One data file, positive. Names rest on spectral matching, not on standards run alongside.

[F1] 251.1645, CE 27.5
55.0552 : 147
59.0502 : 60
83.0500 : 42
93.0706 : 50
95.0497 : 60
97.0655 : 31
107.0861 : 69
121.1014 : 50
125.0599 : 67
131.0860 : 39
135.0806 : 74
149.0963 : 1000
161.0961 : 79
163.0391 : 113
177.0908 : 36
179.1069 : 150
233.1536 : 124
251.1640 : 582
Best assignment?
Ion formula C15H23O3+; adduct and structure open.
Peaks: 55.0552 = C4H7+ (loss of C11H16O3); 59.0502 = C3H7O+ (loss of C12H16O2); 83.0500 = C5H7O+ (loss of C10H16O2); 93.0706 = C7H9+ (loss of C8H14O3); 95.0497 = C6H7O+ (loss of C9H16O2); 107.0861 = C8H11+ (loss of C7H12O3); 121.1014 = C9H13+ (loss of C6H10O3); 125.0599 = C7H9O2+ (loss of C8H14O); 135.0806 = C9H11O+ (loss of C6H12O2); 149.0963 = C10H13O+ (loss of C5H10O2); 161.0961 = C11H13O+ (loss of C4H10O2); 179.1069 = C11H15O2+ (loss of C4H8O); 233.1536 = C15H21O2+ (loss of H2O); 251.1640 = C15H23O3+ (precursor)

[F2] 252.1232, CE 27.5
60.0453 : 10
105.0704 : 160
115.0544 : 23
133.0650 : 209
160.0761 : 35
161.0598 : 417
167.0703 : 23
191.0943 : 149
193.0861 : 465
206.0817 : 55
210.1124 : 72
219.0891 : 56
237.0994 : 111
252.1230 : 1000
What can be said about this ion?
Ion formula C13H18NO4+; adduct and structure open.
Peaks: 105.0704 = C8H9+ (loss of C5H9NO4); 115.0544 = C9H7+ (loss of C4H11NO4); 133.0650 = C9H9O+ (loss of C4H9NO3); 160.0761 = C10H10NO+ (loss of C3H8O3); 161.0598 = C10H9O2+ (loss of C3H9NO2); 167.0703 = C9H11O3+ (loss of C4H7NO); 191.0943 = C11H13NO2+•; 193.0861 = C11H13O3+ (loss of C2H5NO); 206.0817 = C11H12NO3+ (loss of C2H6O); 210.1124 = C11H16NO3+ (loss of C2H2O); 219.0891 = C12H13NO3+•; 237.0994 = C12H15NO4+•; 252.1230 = C13H18NO4+ (precursor)

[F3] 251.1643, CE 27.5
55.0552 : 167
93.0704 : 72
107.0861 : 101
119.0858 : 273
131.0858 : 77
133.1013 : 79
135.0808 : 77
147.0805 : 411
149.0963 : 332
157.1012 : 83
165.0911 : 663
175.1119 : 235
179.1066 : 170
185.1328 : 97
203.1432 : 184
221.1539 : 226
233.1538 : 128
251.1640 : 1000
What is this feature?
Ion formula C15H23O3+; adduct and structure open.
Peaks: 55.0552 = C4H7+ (loss of C11H16O3); 93.0704 = C7H9+ (loss of C8H14O3); 107.0861 = C8H11+ (loss of C7H12O3); 119.0858 = C9H11+ (loss of C6H12O3); 131.0858 = C10H11+ (loss of C5H12O3); 133.1013 = C10H13+ (loss of C5H10O3); 135.0808 = C9H11O+ (loss of C6H12O2); 147.0805 = C10H11O+ (loss of C5H12O2); 149.0963 = C10H13O+ (loss of C5H10O2); 157.1012 = C12H13+ (loss of C3H10O3); 165.0911 = C10H13O2+ (loss of C5H10O); 175.1119 = C12H15O+ (loss of C3H8O2); 179.1066 = C11H15O2+ (loss of C4H8O); 185.1328 = C14H17+ (loss of CH6O3); 203.1432 = C14H19O+ (loss of CH4O2); 221.1539 = C14H21O2+ (loss of CH2O); 233.1538 = C15H21O2+ (loss of H2O); 251.1640 = C15H23O3+ (precursor)

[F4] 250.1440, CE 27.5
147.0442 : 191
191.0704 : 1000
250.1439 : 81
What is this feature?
Ion formula C14H20NO3+; adduct and structure open.
Peaks: 147.0442 = C9H7O2+ (loss of C5H13NO); 191.0704 = C11H11O3+ (loss of C3H9N); 250.1439 = C14H20NO3+ (precursor)

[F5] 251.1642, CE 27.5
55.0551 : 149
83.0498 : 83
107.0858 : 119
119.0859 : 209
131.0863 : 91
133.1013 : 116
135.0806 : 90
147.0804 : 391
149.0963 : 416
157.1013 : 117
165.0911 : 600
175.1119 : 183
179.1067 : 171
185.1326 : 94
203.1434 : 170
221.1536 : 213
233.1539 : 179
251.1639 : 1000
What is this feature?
Ion formula C15H23O3+; adduct and structure open.
Peaks: 55.0551 = C4H7+ (loss of C11H16O3); 83.0498 = C5H7O+ (loss of C10H16O2); 107.0858 = C8H11+ (loss of C7H12O3); 119.0859 = C9H11+ (loss of C6H12O3); 131.0863 = C10H11+ (loss of C5H12O3); 133.1013 = C10H13+ (loss of C5H10O3); 135.0806 = C9H11O+ (loss of C6H12O2); 147.0804 = C10H11O+ (loss of C5H12O2); 149.0963 = C10H13O+ (loss of C5H10O2); 157.1013 = C12H13+ (loss of C3H10O3); 165.0911 = C10H13O2+ (loss of C5H10O); 175.1119 = C12H15O+ (loss of C3H8O2); 179.1067 = C11H15O2+ (loss of C4H8O); 185.1326 = C14H17+ (loss of CH6O3); 203.1434 = C14H19O+ (loss of CH4O2); 221.1536 = C14H21O2+ (loss of CH2O); 233.1539 = C15H21O2+ (loss of H2O); 251.1639 = C15H23O3+ (precursor)

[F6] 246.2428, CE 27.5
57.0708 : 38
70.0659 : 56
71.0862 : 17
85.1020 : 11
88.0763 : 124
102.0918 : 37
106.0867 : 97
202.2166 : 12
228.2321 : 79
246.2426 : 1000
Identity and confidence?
Ion formula C14H32NO2+; adduct and structure open.
Peaks: 57.0708 = C4H9+ (loss of C10H23NO2); 71.0862 = C5H11+ (loss of C9H21NO2); 85.1020 = C6H13+ (loss of C8H19NO2); 202.2166 = C12H28NO+ (loss of C2H4O); 228.2321 = C14H30NO+ (loss of H2O); 246.2426 = C14H32NO2+ (precursor)

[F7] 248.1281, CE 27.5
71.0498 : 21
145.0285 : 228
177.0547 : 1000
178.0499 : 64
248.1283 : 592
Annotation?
Ion formula C14H18NO3+; adduct and structure open.
Peaks: 145.0285 = C9H5O2+ (loss of C5H13NO); 177.0547 = C10H9O3+ (loss of C4H9N); 178.0499 = C9H8NO3+ (loss of C5H10); 248.1283 = C14H18NO3+ (precursor)

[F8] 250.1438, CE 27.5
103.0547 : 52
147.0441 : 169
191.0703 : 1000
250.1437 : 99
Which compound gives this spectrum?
Ion formula C14H20NO3+; adduct and structure open.
Peaks: 103.0547 = C8H7+ (loss of C6H13NO3); 147.0441 = C9H7O2+ (loss of C5H13NO); 191.0703 = C11H11O3+ (loss of C3H9N); 250.1437 = C14H20NO3+ (precursor)

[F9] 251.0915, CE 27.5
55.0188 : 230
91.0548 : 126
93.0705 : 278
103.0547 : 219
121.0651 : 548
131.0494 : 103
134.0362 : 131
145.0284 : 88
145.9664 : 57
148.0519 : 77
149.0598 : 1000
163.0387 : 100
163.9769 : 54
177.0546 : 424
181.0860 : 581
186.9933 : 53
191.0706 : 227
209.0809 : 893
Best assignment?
C13H15O5+; most likely C13H14O5 as [M+H]+. No structure assigned.
Chance of each structure for C13H14O5 [M+H]+: 4-acetoxy-3,5-dimethoxy-trans-cinnamaldehyde, COc1cc(C=CC=O)cc(OC)c1OC(C)=O, p=0.44; other, p=0.56
Peaks: 55.0188 = C3H3O+ (loss of C10H12O4); 91.0548 = C7H7+ (loss of C6H8O5); 93.0705 = C7H9+ (loss of C6H6O5); 103.0547 = C8H7+ (loss of C5H8O5); 121.0651 = C8H9O+ (loss of C5H6O4); 131.0494 = C9H7O+ (loss of C4H8O4); 134.0362 = C8H6O2+•; 145.0284 = C9H5O2+ (loss of C4H10O3); 149.0598 = C9H9O2+ (loss of C4H6O3); 163.0387 = C9H7O3+ (loss of C4H8O2); 177.0546 = C10H9O3+ (loss of C3H6O2); 181.0860 = C10H13O3+ (loss of C3H2O2); 191.0706 = C11H11O3+ (loss of C2H4O2); 209.0809 = C11H13O4+ (loss of C2H2O)

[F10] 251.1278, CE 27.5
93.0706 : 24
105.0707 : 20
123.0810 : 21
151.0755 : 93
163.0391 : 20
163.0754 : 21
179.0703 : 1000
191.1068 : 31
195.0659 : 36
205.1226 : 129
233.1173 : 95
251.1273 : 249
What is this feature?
Ion formula C14H19O4+; adduct and structure open.
Peaks: 151.0755 = C9H11O2+ (loss of C5H8O2); 179.0703 = C10H11O3+ (loss of C4H8O); 205.1226 = C13H17O2+ (loss of CH2O2); 233.1173 = C14H17O3+ (loss of H2O); 251.1273 = C14H19O4+ (precursor)

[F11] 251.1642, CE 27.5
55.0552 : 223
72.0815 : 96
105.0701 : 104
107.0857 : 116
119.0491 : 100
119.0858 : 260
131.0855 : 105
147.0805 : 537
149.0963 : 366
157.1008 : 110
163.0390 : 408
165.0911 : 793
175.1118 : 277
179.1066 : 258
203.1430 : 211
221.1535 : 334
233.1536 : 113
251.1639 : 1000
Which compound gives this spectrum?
Ion formula C15H23O3+; adduct and structure open.
Peaks: 55.0552 = C4H7+ (loss of C11H16O3); 105.0701 = C8H9+ (loss of C7H14O3); 107.0857 = C8H11+ (loss of C7H12O3); 119.0491 = C8H7O+ (loss of C7H16O2); 119.0858 = C9H11+ (loss of C6H12O3); 131.0855 = C10H11+ (loss of C5H12O3); 147.0805 = C10H11O+ (loss of C5H12O2); 149.0963 = C10H13O+ (loss of C5H10O2); 157.1008 = C12H13+ (loss of C3H10O3); 165.0911 = C10H13O2+ (loss of C5H10O); 175.1118 = C12H15O+ (loss of C3H8O2); 179.1066 = C11H15O2+ (loss of C4H8O); 203.1430 = C14H19O+ (loss of CH4O2); 221.1535 = C14H21O2+ (loss of CH2O); 233.1536 = C15H21O2+ (loss of H2O); 251.1639 = C15H23O3+ (precursor)

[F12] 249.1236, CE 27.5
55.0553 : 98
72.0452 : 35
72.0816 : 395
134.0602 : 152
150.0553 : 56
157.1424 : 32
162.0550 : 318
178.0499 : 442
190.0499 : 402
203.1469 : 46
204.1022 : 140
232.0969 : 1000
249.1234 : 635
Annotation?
C13H17N2O3+; most likely C13H16N2O3 as [M+H]+. No structure assigned.
Peaks: 55.0553 = C4H7+ (loss of C9H10N2O3); 72.0816 = C4H10N+ (loss of C9H7NO3); 134.0602 = C8H8NO+ (loss of C5H9NO2); 150.0553 = C8H8NO2+ (loss of C5H9NO); 162.0550 = C9H8NO2+ (loss of C4H9NO); 178.0499 = C9H8NO3+ (loss of C4H9N); 190.0499 = C10H8NO3+ (loss of C3H9N); 204.1022 = C12H14NO2+ (loss of CH3NO); 232.0969 = C13H14NO3+ (loss of NH3); 249.1234 = C13H17N2O3+ (precursor)

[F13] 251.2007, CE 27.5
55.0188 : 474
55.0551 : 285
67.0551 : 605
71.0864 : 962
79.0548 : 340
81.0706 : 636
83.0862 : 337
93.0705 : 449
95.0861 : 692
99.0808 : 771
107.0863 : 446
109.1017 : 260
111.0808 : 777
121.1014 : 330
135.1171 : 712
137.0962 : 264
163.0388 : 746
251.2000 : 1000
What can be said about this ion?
Ion formula C16H27O2+; adduct and structure open.
Peaks: 55.0188 = C3H3O+ (loss of C13H24O); 55.0551 = C4H7+ (loss of C12H20O2); 67.0551 = C5H7+ (loss of C11H20O2); 71.0864 = C5H11+ (loss of C11H16O2); 79.0548 = C6H7+ (loss of C10H20O2); 81.0706 = C6H9+ (loss of C10H18O2); 83.0862 = C6H11+ (loss of C10H16O2); 93.0705 = C7H9+ (loss of C9H18O2); 95.0861 = C7H11+ (loss of C9H16O2); 99.0808 = C6H11O+ (loss of C10H16O); 107.0863 = C8H11+ (loss of C8H16O2); 109.1017 = C8H13+ (loss of C8H14O2); 111.0808 = C7H11O+ (loss of C9H16O); 121.1014 = C9H13+ (loss of C7H14O2); 135.1171 = C10H15+ (loss of C6H12O2); 137.0962 = C9H13O+ (loss of C7H14O); 251.2000 = C16H27O2+ (precursor)

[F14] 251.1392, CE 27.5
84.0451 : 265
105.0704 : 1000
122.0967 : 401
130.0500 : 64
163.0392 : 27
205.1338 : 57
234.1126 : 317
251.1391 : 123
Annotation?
C13H19N2O3+; most likely C13H18N2O3 as [M+H]+. No structure assigned. Class: Carboxylic acids and derivatives.
Chance of each structure for C13H18N2O3 [M+H]+: 2-amino-5-oxo-5-(2-phenylethylamino)pentanoic acid, NC(CCC(=O)NCCc1ccccc1)C(=O)O (in silico), p=0.23; other, p=0.77
Peaks: 84.0451 = C4H6NO+ (loss of C9H13NO2); 105.0704 = C8H9+ (loss of C5H10N2O3); 122.0967 = C8H12N+ (loss of C5H7NO3); 130.0500 = C5H8NO3+ (loss of C8H11N); 205.1338 = C12H17N2O+ (loss of CH2O2); 234.1126 = C13H16NO3+ (loss of NH3); 251.1391 = C13H19N2O3+ (precursor)

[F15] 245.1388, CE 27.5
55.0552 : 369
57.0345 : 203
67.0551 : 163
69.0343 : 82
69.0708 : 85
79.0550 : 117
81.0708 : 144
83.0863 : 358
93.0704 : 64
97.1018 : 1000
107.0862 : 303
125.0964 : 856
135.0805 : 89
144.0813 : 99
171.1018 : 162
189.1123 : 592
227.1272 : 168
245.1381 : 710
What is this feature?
Ion formula C12H21O5+; adduct and structure open.
Peaks: 55.0552 = C4H7+ (loss of C8H14O5); 57.0345 = C3H5O+ (loss of C9H16O4); 67.0551 = C5H7+ (loss of C7H14O5); 69.0343 = C4H5O+ (loss of C8H16O4); 69.0708 = C5H9+ (loss of C7H12O5); 79.0550 = C6H7+ (loss of C6H14O5); 81.0708 = C6H9+ (loss of C6H12O5); 83.0863 = C6H11+ (loss of C6H10O5); 93.0704 = C7H9+ (loss of C5H12O5); 97.1018 = C7H13+ (loss of C5H8O5); 107.0862 = C8H11+ (loss of C4H10O5); 125.0964 = C8H13O+ (loss of C4H8O4); 135.0805 = C9H11O+ (loss of C3H10O4); 171.1018 = C9H15O3+ (loss of C3H6O2); 189.1123 = C9H17O4+ (loss of C3H4O); 245.1381 = C12H21O5+ (precursor)

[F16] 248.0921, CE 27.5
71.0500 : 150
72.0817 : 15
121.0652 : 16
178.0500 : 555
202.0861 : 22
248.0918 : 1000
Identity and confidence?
Formula only (level 4): C13H13NO4, [M+H]+.
Peaks: 71.0500 = C4H7O+ (loss of C9H7NO3); 178.0500 = C9H8NO3+ (loss of C4H6O); 248.0918 = C13H14NO4+ (precursor)

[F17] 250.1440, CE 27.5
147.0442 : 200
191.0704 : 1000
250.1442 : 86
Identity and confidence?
Ion formula C14H20NO3+; adduct and structure open.
Peaks: 147.0442 = C9H7O2+ (loss of C5H13NO); 191.0704 = C11H11O3+ (loss of C3H9N); 250.1442 = C14H20NO3+ (precursor)

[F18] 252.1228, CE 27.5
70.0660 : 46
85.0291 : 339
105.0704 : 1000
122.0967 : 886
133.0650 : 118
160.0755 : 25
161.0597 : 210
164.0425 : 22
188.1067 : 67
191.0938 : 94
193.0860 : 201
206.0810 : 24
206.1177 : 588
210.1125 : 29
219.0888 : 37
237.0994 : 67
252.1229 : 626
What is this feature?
C13H18NO4+; most likely C13H17NO4 as [M+H]+. No structure assigned.
Chance of each structure for C13H17NO4 [M+H]+: O=C(CCC(O)C(=O)O)NCCc1ccccc1 (in silico), p=0.15; other, p=0.85
Peaks: 70.0660 = C4H8N+ (loss of C9H10O4); 85.0291 = C4H5O2+ (loss of C9H13NO2); 105.0704 = C8H9+ (loss of C5H9NO4); 122.0967 = C8H12N+ (loss of C5H6O4); 133.0650 = C9H9O+ (loss of C4H9NO3); 161.0597 = C10H9O2+ (loss of C3H9NO2); 188.1067 = C12H14NO+ (loss of CH2O2 + H2O); 193.0860 = C11H13O3+ (loss of C2H5NO); 206.1177 = C12H16NO2+ (loss of CH2O2); 252.1229 = C13H18NO4+ (precursor)

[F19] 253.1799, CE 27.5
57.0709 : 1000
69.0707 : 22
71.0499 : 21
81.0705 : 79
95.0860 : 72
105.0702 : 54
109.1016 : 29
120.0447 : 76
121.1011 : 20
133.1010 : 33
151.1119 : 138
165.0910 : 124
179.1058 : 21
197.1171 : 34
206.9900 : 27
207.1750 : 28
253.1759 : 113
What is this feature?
C15H25O3+; most likely C15H24O3 as [M+H]+. No structure assigned.
Peaks: 57.0709 = C4H9+ (loss of C11H16O3); 81.0705 = C6H9+ (loss of C9H16O3); 95.0860 = C7H11+ (loss of C8H14O3); 105.0702 = C8H9+ (loss of C7H16O3); 151.1119 = C10H15O+ (loss of C5H10O2); 165.0910 = C10H13O2+ (loss of C5H12O)

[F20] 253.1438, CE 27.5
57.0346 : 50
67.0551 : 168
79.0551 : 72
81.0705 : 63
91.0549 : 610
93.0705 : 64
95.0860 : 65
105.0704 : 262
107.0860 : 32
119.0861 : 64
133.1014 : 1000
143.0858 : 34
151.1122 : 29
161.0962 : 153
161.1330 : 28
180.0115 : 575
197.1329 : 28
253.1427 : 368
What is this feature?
Ion formula C14H21O4+; adduct and structure open.
Peaks: 57.0346 = C3H5O+ (loss of C11H16O3); 67.0551 = C5H7+ (loss of C9H14O4); 79.0551 = C6H7+ (loss of C8H14O4); 81.0705 = C6H9+ (loss of C8H12O4); 91.0549 = C7H7+ (loss of C7H14O4); 93.0705 = C7H9+ (loss of C7H12O4); 95.0860 = C7H11+ (loss of C7H10O4); 105.0704 = C8H9+ (loss of C6H12O4); 119.0861 = C9H11+ (loss of C5H10O4); 133.1014 = C10H13+ (loss of C4H8O4); 161.0962 = C11H13O+ (loss of C3H8O3); 253.1427 = C14H21O4+ (precursor)

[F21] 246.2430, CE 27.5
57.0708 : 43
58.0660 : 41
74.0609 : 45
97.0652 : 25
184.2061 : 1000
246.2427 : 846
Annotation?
C14H32NO2+; most likely C14H31NO2 as [M+H]+. No structure assigned.
Peaks: 57.0708 = C4H9+ (loss of C10H23NO2); 58.0660 = C3H8N+ (loss of C11H24O2); 74.0609 = C3H8NO+ (loss of C11H24O); 184.2061 = C12H26N+ (loss of C2H6O2); 246.2427 = C14H32NO2+ (precursor)

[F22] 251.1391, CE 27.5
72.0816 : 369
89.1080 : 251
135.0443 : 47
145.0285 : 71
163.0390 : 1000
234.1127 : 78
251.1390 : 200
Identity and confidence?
Putatively Caffeoyl putrescin (C13H18N2O3, [M+H]+): Oc1ccc(C=CC(=O)NCCCCN)cc1O.
Peaks: 72.0816 = C4H10N+ from *CCCCN; 89.1080 = C4H13N2+ from *NCCCCN; 135.0443 = C8H7O2+ from *C=Cc1ccc(O)c(O)c1; 163.0390 = C9H7O3+ caffeoyl acylium; 234.1127 = C13H16NO3+ (loss of NH3); 251.1390 = C13H19N2O3+ (precursor)

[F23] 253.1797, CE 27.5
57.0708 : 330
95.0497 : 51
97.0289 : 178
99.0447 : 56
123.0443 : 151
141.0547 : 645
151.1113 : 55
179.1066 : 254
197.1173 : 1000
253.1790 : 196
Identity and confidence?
C15H25O3+; most likely C15H24O3 as [M+H]+. No structure assigned.
Chance of each structure for C15H24O3 [M+H]+: 5,7-ditert-butyl-8-oxabicyclo[3.2.1]octane-3,6-dione, CC(C)(C)C1C(=O)C2(C(C)(C)C)CC(=O)CC1O2, p=0.09; CC(C)(C)CC(=O)C=CC=CC(=O)OC(C)(C)C (in silico), p=0.04; other, p=0.87
Peaks: 57.0708 = C4H9+ (loss of C11H16O3); 95.0497 = C6H7O+ (loss of C9H18O2); 97.0289 = C5H5O2+ (loss of C10H20O); 99.0447 = C5H7O2+ (loss of C10H18O); 123.0443 = C7H7O2+ (loss of C8H18O); 141.0547 = C7H9O3+ (loss of C8H16); 151.1113 = C10H15O+ (loss of C5H10O2); 179.1066 = C11H15O2+ (loss of C4H10O); 197.1173 = C11H17O3+ (loss of C4H8); 253.1790 = C15H25O3+ (precursor)

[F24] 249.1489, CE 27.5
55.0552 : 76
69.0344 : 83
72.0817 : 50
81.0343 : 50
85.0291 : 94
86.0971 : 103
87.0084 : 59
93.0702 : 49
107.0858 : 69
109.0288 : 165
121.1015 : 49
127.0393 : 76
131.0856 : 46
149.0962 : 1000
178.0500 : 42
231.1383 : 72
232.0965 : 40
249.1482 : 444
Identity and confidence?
Precursor ion composition C15H21O3+; no structure assigned.
Peaks: 55.0552 = C4H7+ (loss of C11H14O3); 69.0344 = C4H5O+ (loss of C11H16O2); 81.0343 = C5H5O+ (loss of C10H16O2); 85.0291 = C4H5O2+ (loss of C11H16O); 87.0084 = C3H3O3+ (loss of C12H18); 93.0702 = C7H9+ (loss of C8H12O3); 107.0858 = C8H11+ (loss of C7H10O3); 109.0288 = C6H5O2+ (loss of C9H16O); 121.1015 = C9H13+ (loss of C6H8O3); 127.0393 = C6H7O3+ (loss of C9H14); 131.0856 = C10H11+ (loss of C5H10O3); 149.0962 = C10H13O+ (loss of C5H8O2); 231.1383 = C15H19O2+ (loss of H2O); 249.1482 = C15H21O3+ (precursor)

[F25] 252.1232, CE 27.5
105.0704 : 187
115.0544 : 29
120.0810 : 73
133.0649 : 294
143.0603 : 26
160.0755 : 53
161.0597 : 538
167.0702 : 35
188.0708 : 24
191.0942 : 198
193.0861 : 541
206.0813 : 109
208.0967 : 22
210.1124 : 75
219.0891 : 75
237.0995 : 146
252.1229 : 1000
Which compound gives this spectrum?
Ion formula C13H18NO4+; adduct and structure open.
Peaks: 105.0704 = C8H9+ (loss of C5H9NO4); 115.0544 = C9H7+ (loss of C4H11NO4); 120.0810 = C8H10N+ (loss of C5H8O4); 133.0649 = C9H9O+ (loss of C4H9NO3); 160.0755 = C10H10NO+ (loss of C3H8O3); 161.0597 = C10H9O2+ (loss of C3H9NO2); 167.0702 = C9H11O3+ (loss of C4H7NO); 188.0708 = C11H10NO2+ (loss of C2H8O2); 191.0942 = C11H13NO2+•; 193.0861 = C11H13O3+ (loss of C2H5NO); 206.0813 = C11H12NO3+ (loss of C2H6O); 208.0967 = C11H14NO3+ (loss of C2H4O); 210.1124 = C11H16NO3+ (loss of C2H2O); 219.0891 = C12H13NO3+•; 237.0995 = C12H15NO4+•; 252.1229 = C13H18NO4+ (precursor)

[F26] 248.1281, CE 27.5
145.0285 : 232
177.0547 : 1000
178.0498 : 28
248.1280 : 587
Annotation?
Ion formula C14H18NO3+; adduct and structure open.
Peaks: 145.0285 = C9H5O2+ (loss of C5H13NO); 177.0547 = C10H9O3+ (loss of C4H9N); 248.1280 = C14H18NO3+ (precursor)

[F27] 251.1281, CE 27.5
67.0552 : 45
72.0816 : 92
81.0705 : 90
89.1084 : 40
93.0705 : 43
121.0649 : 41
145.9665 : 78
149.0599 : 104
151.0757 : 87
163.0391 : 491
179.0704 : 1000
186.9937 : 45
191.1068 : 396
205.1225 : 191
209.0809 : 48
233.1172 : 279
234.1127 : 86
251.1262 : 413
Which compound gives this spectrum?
Ion formula C14H19O4+; adduct and structure open.
Peaks: 67.0552 = C5H7+ (loss of C9H12O4); 81.0705 = C6H9+ (loss of C8H10O4); 93.0705 = C7H9+ (loss of C7H10O4); 121.0649 = C8H9O+ (loss of C6H10O3); 149.0599 = C9H9O2+ (loss of C5H10O2); 151.0757 = C9H11O2+ (loss of C5H8O2); 163.0391 = C9H7O3+ (loss of C5H12O); 179.0704 = C10H11O3+ (loss of C4H8O); 191.1068 = C12H15O2+ (loss of C2H4O2); 205.1225 = C13H17O2+ (loss of CH2O2); 209.0809 = C11H13O4+ (loss of C3H6); 233.1172 = C14H17O3+ (loss of H2O); 251.1262 = C14H19O4+ (precursor)

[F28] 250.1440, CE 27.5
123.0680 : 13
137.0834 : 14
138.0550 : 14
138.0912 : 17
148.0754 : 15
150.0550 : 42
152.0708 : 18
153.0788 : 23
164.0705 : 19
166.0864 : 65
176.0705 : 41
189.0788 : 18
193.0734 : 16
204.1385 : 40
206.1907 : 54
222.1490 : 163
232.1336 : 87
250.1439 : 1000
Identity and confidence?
Ion formula C14H20NO3+; adduct and structure open.
Peaks: 138.0550 = C7H8NO2+ (loss of C7H12O); 138.0912 = C8H12NO+ (loss of C6H8O2); 148.0754 = C9H10NO+ (loss of C5H10O2); 150.0550 = C8H8NO2+ (loss of C6H12O); 152.0708 = C8H10NO2+ (loss of C6H10O); 153.0788 = C8H11NO2+•; 164.0705 = C9H10NO2+ (loss of C5H10O); 166.0864 = C9H12NO2+ (loss of C5H8O); 176.0705 = C10H10NO2+ (loss of C4H10O); 189.0788 = C11H11NO2+•; 204.1385 = C13H18NO+ (loss of CH2O2); 222.1490 = C13H20NO2+ (loss of CO); 232.1336 = C14H18NO2+ (loss of H2O); 250.1439 = C14H20NO3+ (precursor)

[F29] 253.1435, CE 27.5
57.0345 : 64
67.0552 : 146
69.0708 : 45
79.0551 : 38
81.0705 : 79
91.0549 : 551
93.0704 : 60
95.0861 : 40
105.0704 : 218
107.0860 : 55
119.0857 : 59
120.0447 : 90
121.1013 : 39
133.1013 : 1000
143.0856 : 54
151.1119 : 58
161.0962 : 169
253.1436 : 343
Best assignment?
Ion formula C14H21O4+; adduct and structure open.
Peaks: 57.0345 = C3H5O+ (loss of C11H16O3); 67.0552 = C5H7+ (loss of C9H14O4); 69.0708 = C5H9+ (loss of C9H12O4); 81.0705 = C6H9+ (loss of C8H12O4); 91.0549 = C7H7+ (loss of C7H14O4); 93.0704 = C7H9+ (loss of C7H12O4); 95.0861 = C7H11+ (loss of C7H10O4); 105.0704 = C8H9+ (loss of C6H12O4); 107.0860 = C8H11+ (loss of C6H10O4); 119.0857 = C9H11+ (loss of C5H10O4); 133.1013 = C10H13+ (loss of C4H8O4); 143.0856 = C11H11+ (loss of C3H10O4); 151.1119 = C10H15O+ (loss of C4H6O3); 161.0962 = C11H13O+ (loss of C3H8O3); 253.1436 = C14H21O4+ (precursor)

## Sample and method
Organism listed for the study: Selaginella moellendorffii
MS platform: Q Exactive
Project: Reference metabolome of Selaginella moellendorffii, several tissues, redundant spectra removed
